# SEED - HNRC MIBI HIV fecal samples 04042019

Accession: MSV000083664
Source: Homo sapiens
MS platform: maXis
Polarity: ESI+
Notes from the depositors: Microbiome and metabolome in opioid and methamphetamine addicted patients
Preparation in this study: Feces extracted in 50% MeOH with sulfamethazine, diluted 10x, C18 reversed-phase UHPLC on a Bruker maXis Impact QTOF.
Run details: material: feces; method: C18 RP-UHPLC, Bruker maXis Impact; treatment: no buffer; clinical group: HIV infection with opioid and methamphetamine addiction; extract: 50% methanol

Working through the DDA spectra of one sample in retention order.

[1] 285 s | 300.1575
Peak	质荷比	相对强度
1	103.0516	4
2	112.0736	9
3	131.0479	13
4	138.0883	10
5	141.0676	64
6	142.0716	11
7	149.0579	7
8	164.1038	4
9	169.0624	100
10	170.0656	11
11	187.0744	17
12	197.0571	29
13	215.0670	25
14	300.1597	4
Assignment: The ion is C18H22NO3+. (p = 1.00).
Peak assignments: 300.1597 = C18H22NO3+ (precursor); 215.0670 = C13H11O3+ (C5H11N lost); 197.0571 = C13H9O2+; 187.0744 = C12H11O2+; 169.0624 = C12H9O+; 149.0579 = C9H9O2+; 141.0676 = C11H9+; 131.0479 = C9H7O+; 112.0736 = C6H10NO+

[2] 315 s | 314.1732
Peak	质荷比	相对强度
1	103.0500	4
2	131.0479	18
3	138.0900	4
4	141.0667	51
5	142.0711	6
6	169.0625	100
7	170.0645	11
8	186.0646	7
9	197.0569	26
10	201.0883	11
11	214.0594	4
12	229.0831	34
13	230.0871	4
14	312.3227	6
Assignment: The ion is C19H24NO3+. Class: Phenols. (p = 1.00).
Peak assignments: 229.0831 = C14H13O3+ (C5H11N lost); 201.0883 = C13H13O2+; 197.0569 = C13H9O2+; 169.0625 = C12H9O+; 138.0900 = C8H12NO+; 131.0479 = C9H7O+

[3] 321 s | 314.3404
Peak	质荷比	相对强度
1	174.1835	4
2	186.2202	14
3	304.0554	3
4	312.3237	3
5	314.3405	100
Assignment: The ion is C20H44NO+. (p = 0.99).
Peak assignments: 314.3405 = C20H44NO+ (precursor); 186.2202 = C12H28N+; 174.1835 = C10H24NO+

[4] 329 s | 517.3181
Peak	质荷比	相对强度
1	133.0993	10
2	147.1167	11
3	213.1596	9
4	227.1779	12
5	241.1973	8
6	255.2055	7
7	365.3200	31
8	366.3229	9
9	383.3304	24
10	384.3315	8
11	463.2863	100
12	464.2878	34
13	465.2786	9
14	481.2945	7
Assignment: C27H49O7S+; most likely C27H48O7S as [M+H]+. No structure assigned. Class: Steroids and steroid derivatives. (p = 0.87).
Peak assignments: 481.2945 = C27H45O5S+ (2 H2O lost); 463.2863 = C27H43O4S+ (3 H2O lost); 383.3304 = C24H47OS+; 365.3200 = C24H45S+; 241.1973 = C15H29S+; 227.1779 = C17H23+; 133.0993 = C10H13+
Possible structures for C27H48O7S [M+H]+ (probability): 13% CC(CCCC(C)C1CCC2C3C(O)CC4CC(O)CCC4(C)C3CC(O)C12C)COS(=O)(=O)O (in silico); 87% something else

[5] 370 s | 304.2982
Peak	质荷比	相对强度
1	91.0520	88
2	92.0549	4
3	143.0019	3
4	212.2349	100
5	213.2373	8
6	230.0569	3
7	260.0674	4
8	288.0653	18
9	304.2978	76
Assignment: [M]+ of C21H38N: Benzododecinium, CCCCCCCCCCCC[N+](C)(C)Cc1ccccc1, or an isomer much like it. Class: Benzene and substituted derivatives. (p = 0.93).
Peak assignments: 304.2978 = C21H38N+ (precursor); 212.2349 = C14H30N+ (C7H8 lost); 91.0520 = C7H7+
Possible structures for C21H38N [M]+ (probability): 93% Benzododecinium, CCCCCCCCCCCC[N+](C)(C)Cc1ccccc1; 7% something else

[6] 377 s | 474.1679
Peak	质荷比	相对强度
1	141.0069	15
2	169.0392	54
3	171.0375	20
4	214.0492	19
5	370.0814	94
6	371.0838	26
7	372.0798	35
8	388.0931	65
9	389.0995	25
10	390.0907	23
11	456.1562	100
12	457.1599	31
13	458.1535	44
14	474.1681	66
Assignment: Level 4: C21H21F2N7O4 | [M+H]+.
Peak assignments: 474.1681 = C21H22F2N7O4+ (precursor); 456.1562 = C21H20F2N7O3+ (H2O lost); 388.0931 = C16H12F2N7O3+ (C5H10O lost); 372.0798 = C15H11FN7O4+; 370.0814 = C16H10F2N7O2+; 171.0375 = C6H7N2O4+

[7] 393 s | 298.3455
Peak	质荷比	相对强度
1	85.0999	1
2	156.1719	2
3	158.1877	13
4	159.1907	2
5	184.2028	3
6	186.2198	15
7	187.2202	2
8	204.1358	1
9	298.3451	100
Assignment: The ion is C20H44N+. Class: Organonitrogen compounds. (p = 1.00).
Peak assignments: 298.3451 = C20H44N+ (precursor); 186.2198 = C12H28N+; 184.2028 = C12H26N+; 158.1877 = C10H24N+; 156.1719 = C10H22N+; 85.0999 = C6H13+

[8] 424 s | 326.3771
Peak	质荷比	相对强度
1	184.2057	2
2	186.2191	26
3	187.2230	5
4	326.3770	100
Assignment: [M]+ of C22H48N: Didecyl-dimethylammonium, CCCCCCCCCC[N+](C)(C)CCCCCCCCCC, or an isomer much like it. Class: Organonitrogen compounds. (p = 0.96).
Peak assignments: 326.3770 = C22H48N+ (precursor); 186.2191 = C12H28N+
Possible structures for C22H48N [M]+ (probability): 96% Didecyl-dimethylammonium, CCCCCCCCCC[N+](C)(C)CCCCCCCCCC; 4% something else
